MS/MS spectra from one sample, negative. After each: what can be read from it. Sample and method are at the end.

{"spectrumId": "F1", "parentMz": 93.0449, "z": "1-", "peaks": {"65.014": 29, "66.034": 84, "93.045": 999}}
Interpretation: Composition C5H5N2-; not identified further. May be an in-source fragment. Observed at 0.6 min. Energy setting: 57.

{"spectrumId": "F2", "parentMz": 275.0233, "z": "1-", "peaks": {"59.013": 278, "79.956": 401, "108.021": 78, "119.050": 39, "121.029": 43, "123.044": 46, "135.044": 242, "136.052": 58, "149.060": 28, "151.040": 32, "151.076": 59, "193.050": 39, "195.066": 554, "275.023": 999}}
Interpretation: Level 3: C10H12O7S | [M-H]- | Dihydro-ferulic acid sulfate or isomer | COc1cc(CCC(=O)O)ccc1OS(=O)(=O)O. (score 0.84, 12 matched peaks). Observed at 0.6 min. Energy setting: 57.

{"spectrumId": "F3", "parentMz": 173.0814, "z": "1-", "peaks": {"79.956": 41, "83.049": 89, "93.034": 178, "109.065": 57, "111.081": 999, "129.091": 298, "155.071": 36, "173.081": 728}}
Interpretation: Suberic acid, C8H14O4, [M-H]-, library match (level 2). SMILES C(CCCC(=O)O)CCC(=O)O In shorthand, FA 8:1;O2. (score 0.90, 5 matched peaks). Observed at 0.5 min. Energy setting: 57.

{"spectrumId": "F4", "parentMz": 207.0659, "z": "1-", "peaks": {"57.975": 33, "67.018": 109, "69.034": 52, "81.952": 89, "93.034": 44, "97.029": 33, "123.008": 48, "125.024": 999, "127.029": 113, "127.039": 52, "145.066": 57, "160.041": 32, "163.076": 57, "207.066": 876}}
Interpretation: Ion formula probably C11H11O4-. Observed at 0.4 min. Energy setting: 57.
Possible structures for C11H12O4 [M-H]- (probability): 0.13 3-methyl-1-(2,3,4-trihydroxyphenyl)but-2-en-1-one, CC(C)=CC(=O)c1ccc(O)c(O)c1O; 0.87 other

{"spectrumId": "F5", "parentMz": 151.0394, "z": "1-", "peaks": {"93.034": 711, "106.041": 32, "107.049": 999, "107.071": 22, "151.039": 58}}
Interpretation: Peaks explained: 107.049 C7H7O-, 93.034 C6H5O-. C8H7O3-; most likely C8H8O3 as [M-H]-. No structure assigned. Observed at 0.5 min. Energy setting: 57.
Possible structures for C8H8O3 [M-H]- (probability): 0.21 Phenoxyacetic acid, O=C(O)COc1ccccc1; 0.79 other

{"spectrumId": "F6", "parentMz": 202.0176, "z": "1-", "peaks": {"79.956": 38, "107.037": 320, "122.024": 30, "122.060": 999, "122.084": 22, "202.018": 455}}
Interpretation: C7H8NO4S-; most likely C7H9NO4S as [M-H]-. No structure assigned. Observed at 0.4 min. Energy setting: 57.
Possible structures for C7H9NO4S [M-H]- (probability): 0.07 (2-methoxyphenyl)sulfamic acid, COc1ccccc1NS(=O)(=O)O; 0.03 [3-(methylamino)phenyl] hydrogen sulfate, CNc1cccc(OS(=O)(=O)O)c1 (in silico); 0.90 other

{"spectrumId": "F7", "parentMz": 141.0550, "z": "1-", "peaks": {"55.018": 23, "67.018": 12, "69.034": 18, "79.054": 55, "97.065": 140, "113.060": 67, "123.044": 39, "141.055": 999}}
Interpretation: C7H9O3-; most likely C7H10O3 as [M-H]-. No structure assigned. Observed at 0.5 min. Energy setting: 57.

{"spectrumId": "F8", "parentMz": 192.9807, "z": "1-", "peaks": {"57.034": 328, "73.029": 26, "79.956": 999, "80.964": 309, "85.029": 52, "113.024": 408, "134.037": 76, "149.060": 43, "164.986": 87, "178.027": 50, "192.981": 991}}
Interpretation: Fragment formulas: 113.024 C5H5O3-, 57.034 C3H5O-. C5H5O6S-; most likely C5H6O6S as [M-H]-. No structure assigned. Observed at 0.5 min. Energy setting: 57.

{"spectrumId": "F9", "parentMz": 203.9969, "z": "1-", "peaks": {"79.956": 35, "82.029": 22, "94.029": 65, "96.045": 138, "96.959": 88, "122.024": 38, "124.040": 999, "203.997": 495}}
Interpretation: C6H6NO5S-; most likely C6H7NO5S as [M-H]-. No structure assigned. Observed at 0.6 min. Energy setting: 57.

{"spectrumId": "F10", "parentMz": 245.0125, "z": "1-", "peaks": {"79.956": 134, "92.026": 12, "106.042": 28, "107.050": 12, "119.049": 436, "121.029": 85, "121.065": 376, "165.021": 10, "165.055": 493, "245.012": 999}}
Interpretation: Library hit: 3-(3-Hydroxyphenyl)propionic acid sulfate; C9H10O6S; [M-H]-; O=C(O)CCc1cccc(OS(=O)(=O)O)c1. Regioisomers cannot be ruled out by MS2. Class: Phenylpropanoic acids. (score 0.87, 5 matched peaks). Observed at 0.5 min. Energy setting: 57.

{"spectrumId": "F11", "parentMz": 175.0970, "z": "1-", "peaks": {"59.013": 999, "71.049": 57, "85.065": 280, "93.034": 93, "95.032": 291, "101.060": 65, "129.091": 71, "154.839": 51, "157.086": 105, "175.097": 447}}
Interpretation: Fragments: 85.065 C5H9O-, 59.013 C2H3O2-. Composition C8H15O4-; not identified further. Observed at 0.6 min. Energy setting: 57.

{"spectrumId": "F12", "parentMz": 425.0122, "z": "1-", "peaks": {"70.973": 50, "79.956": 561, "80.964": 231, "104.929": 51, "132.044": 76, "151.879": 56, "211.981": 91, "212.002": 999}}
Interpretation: Composition C16H13N2O8S2-; not identified further. Observed at 0.5 min. Energy setting: 57.

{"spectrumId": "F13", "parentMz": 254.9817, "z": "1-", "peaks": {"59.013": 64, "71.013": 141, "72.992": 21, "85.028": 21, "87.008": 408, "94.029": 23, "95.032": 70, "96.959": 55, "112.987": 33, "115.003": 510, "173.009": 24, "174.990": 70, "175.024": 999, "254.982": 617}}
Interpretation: C6H7O9S-; most likely C6H8O9S as [M-H]-. No structure assigned. Observed at 0.5 min. Energy setting: 57.
Possible structures for C6H8O9S [M-H]- (probability): 0.08 ascorbic acid 2-sulfate, O=C1OC(C(O)CO)C(O)=C1OS(=O)(=O)O; 0.08 Ascorbic acid 3-sulfate, O=C1OC(C(O)CO)C(OS(=O)(=O)O)=C1O; 0.84 other

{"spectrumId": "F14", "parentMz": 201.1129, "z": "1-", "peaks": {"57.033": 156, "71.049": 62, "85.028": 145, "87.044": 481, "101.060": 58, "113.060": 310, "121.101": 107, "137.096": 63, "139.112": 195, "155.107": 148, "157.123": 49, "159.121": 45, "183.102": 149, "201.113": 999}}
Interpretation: Composition C10H17O4-; not identified further. Likely class: Fatty Acyls. Observed at 0.5 min. Energy setting: 57.

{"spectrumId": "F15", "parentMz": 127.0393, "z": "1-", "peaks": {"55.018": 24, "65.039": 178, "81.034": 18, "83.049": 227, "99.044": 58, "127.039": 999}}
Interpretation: Composition C6H7O3-; not identified further. Observed at 0.5 min. Energy setting: 57.

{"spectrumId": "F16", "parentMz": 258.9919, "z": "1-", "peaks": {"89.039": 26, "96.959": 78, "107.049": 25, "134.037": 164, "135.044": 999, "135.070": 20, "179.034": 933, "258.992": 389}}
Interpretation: C9H7O7S-; most likely C9H8O7S as [M-H]-. No structure assigned. Likely class: Cinnamic acids and derivatives. Observed at 0.5 min. Energy setting: 57.
Possible structures for C9H8O7S [M-H]- (probability): 0.12 caffeic acid 3-sulfate, O=C(O)C=Cc1ccc(O)c(OS(=O)(=O)O)c1; 0.11 Caffeic acid 4-O-sulfate, O=C(O)C=Cc1ccc(OS(=O)(=O)O)c(O)c1; 0.77 other

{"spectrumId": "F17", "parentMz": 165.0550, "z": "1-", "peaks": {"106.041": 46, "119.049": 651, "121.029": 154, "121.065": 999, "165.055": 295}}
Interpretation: Fragments: 121.065 C8H9O-, 121.029 C7H5O2-, 119.049 C8H7O-. 3-(3-Hydroxyphenyl)propionic acid, C9H10O3, [M-H]-, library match (level 2). SMILES O=C(O)CCc1cccc(O)c1. Compound class: Phenylpropanoids and polyketides > Phenylpropanoic acids. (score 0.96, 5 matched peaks). Observed at 0.5 min. Energy setting: 57.

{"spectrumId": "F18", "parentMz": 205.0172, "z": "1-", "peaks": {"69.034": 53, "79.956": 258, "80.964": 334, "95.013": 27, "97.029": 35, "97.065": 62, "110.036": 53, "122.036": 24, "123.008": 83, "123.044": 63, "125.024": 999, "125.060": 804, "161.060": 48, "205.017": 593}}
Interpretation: Ion formula probably C7H9O5S-. This ion alone may not settle the call. Observed at 0.5 min. Energy setting: 57.

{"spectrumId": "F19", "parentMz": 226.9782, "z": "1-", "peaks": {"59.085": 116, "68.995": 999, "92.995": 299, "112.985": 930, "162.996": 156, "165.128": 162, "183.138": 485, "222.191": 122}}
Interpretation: Composition C4HF6O4-; not identified further. Likely class: Carboxylic acids and derivatives. This ion alone may not settle the call. Observed at 0.5 min. Energy setting: 57.

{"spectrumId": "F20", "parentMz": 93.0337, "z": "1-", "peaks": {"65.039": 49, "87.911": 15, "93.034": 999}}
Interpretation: Composition C6H5O-; not identified further. May be an in-source fragment. Observed at 0.6 min. Energy setting: 57.

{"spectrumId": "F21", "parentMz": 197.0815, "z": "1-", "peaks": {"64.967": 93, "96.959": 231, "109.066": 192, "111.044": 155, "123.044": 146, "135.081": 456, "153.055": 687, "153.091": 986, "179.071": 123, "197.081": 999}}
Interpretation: Fragments: 153.091 C9H13O2-, 153.055 C8H9O3-, 135.081 C9H11O-, 123.044 C7H7O2-, 111.044 C6H7O2-, 109.066 C7H9O-. Composition C10H13O4-; not identified further. Observed at 0.5 min. Energy setting: 57.

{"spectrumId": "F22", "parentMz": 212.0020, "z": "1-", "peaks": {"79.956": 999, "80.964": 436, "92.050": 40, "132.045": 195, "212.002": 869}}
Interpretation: Fragments: 132.045 C8H6NO-, 92.050 C6H6N-, 80.964 HO3S-. Indoxyl sulfate, C8H7NO4S, [M-H]-, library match (level 2). SMILES O=S(=O)(O)Oc1c[nH]c2ccccc12. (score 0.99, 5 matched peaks). Observed at 0.5 min. Energy setting: 57.

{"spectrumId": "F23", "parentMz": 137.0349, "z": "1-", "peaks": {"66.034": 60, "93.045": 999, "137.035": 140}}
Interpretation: C6H5N2O2-; most likely C6H6N2O2 as [M-H]-. No structure assigned. Observed at 0.6 min. Energy setting: 57.
Possible structures for C6H6N2O2 [M-H]- (probability): 0.31 2-aminonicotinic acid, Nc1ncccc1C(=O)O; 0.08 Urocanic acid, O=C(O)C=Cc1cnc[nH]1; 0.07 6-aminonicotinic acid, Nc1ccc(C(=O)O)cn1; 0.54 other

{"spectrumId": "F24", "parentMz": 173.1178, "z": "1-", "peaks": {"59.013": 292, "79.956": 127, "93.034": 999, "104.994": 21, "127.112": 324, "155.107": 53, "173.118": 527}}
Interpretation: Composition C9H17O3-; not identified further. Observed at 0.5 min. Energy setting: 57.

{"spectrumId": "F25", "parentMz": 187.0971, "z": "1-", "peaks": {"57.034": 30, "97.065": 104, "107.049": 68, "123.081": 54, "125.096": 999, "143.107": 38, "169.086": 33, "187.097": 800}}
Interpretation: Peaks explained: 143.107 C8H15O2-, 125.096 C8H13O-, 123.081 C8H11O-, 97.065 C6H9O-. Putatively Azelaic acid (C9H16O4, [M-H]-): O=C(O)CCCCCCCC(=O)O. Class: Lipids and lipid-like molecules / Fatty Acyls. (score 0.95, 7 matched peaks). Observed at 0.5 min. Energy setting: 57.

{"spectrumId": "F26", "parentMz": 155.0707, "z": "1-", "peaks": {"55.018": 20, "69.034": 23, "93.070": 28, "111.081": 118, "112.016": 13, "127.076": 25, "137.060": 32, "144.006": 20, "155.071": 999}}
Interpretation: C8H11O3-; most likely C8H12O3 as [M-H]-. No structure assigned. Observed at 0.4 min. Energy setting: 57.

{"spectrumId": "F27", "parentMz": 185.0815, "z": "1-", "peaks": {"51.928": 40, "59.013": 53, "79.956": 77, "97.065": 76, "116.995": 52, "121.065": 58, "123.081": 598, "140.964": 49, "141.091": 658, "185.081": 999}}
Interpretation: C9H13O4-; most likely C9H14O4 as [M-H]-. No structure assigned. Observed at 0.5 min. Energy setting: 57.

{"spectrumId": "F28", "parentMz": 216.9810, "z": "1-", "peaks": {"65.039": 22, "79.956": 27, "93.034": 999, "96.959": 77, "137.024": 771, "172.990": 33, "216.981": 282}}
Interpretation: Peaks explained: 137.024 C7H5O3-, 93.034 C6H5O-. Ion formula probably C7H5O6S-. Likely class: Organic sulfuric acids and derivatives. Observed at 0.6 min. Energy setting: 57.
Possible structures for C7H6O6S [M-H]- (probability): 0.11 4-Hydroxybenzoic acid sulfate, O=C(O)c1ccc(OS(=O)(=O)O)cc1; 0.10 3-Hydroxybenzoic acid sulfate, O=C(O)c1cccc(OS(=O)(=O)O)c1; 0.79 other

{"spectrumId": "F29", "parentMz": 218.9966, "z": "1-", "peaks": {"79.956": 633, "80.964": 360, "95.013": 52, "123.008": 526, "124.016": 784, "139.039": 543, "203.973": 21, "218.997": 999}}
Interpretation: Peaks explained: 139.039 C7H7O3-, 95.013 C5H3O2-, 80.964 HO3S-. C7H7O6S-; most likely C7H8O6S as [M-H]-. No structure assigned. Likely class: Organic sulfuric acids and derivatives. Observed at 0.5 min. Energy setting: 57.
Possible structures for C7H8O6S [M-H]- (probability): 0.14 (4-hydroxy-2-methoxyphenyl) hydrogen sulfate, COc1cc(O)ccc1OS(=O)(=O)O; 0.09 COc1cc(OS(=O)(=O)O)ccc1O (in silico); 0.77 other

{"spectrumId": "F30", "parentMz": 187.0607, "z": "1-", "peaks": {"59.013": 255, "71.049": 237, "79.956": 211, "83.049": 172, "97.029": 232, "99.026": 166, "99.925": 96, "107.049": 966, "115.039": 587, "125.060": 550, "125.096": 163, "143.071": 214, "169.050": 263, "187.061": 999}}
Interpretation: Composition C8H11O5-; not identified further. Observed at 0.6 min. Energy setting: 57.

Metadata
MS platform: Thermo Q Exactive HF hybrid Orbitrap
Material: bacterial growth medium
Medium: Brain Heart Infusion
Run type: medium control
This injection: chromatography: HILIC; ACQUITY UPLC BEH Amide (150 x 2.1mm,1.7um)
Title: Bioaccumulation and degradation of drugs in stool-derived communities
